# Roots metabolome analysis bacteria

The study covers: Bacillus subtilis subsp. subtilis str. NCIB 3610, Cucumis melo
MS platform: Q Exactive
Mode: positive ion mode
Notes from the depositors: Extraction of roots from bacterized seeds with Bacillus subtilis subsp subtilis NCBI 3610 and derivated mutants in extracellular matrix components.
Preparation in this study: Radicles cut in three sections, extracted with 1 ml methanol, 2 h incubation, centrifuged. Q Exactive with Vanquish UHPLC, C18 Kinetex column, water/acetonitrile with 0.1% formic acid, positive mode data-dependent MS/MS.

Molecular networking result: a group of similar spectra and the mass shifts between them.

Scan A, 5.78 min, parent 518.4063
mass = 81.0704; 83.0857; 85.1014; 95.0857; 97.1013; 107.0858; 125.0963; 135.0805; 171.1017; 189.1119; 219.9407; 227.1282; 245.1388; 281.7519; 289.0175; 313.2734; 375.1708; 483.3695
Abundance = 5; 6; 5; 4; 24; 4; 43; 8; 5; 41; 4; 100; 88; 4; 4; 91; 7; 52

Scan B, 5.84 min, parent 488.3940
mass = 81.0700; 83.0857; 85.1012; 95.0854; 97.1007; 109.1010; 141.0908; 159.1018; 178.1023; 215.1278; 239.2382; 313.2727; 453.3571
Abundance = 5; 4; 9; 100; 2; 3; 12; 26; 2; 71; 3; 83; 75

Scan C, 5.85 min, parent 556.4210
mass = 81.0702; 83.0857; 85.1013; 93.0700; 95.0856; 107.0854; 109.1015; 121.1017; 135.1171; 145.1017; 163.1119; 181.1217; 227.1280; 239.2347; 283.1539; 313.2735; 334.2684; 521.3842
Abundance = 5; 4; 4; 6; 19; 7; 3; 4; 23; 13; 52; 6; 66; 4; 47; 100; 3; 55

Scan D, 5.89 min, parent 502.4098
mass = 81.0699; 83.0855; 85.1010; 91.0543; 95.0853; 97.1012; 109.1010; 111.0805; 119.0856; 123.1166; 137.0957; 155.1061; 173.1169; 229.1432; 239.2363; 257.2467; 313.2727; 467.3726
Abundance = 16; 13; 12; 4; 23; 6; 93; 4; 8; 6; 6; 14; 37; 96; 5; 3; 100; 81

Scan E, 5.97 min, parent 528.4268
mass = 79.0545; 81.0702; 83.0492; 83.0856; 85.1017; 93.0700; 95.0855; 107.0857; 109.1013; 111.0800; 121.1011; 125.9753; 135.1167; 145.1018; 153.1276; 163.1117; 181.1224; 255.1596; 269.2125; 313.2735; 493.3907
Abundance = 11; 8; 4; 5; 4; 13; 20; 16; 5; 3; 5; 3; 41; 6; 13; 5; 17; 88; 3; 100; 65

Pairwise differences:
D = B +CH2 (14.0158)
E = D +C2H2 (26.0170)
C = D +C3H2O (54.0112)
A = D +O (15.9965)

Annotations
D: Main product ions: 313.2727 C19H37O3+, 229.1432 C12H21O4+. Ion formula probably C28H56NO6+.
B: Ion formula C27H54NO6+; adduct and structure open.
E: Ion formula C30H58NO6+; adduct and structure open.
C: C31H58NO7+; most likely C31H54O7 as [M+NH4]+. No structure assigned. Likely class: Glycerolipids.
A: Ion formula C28H56NO7+; adduct and structure open.
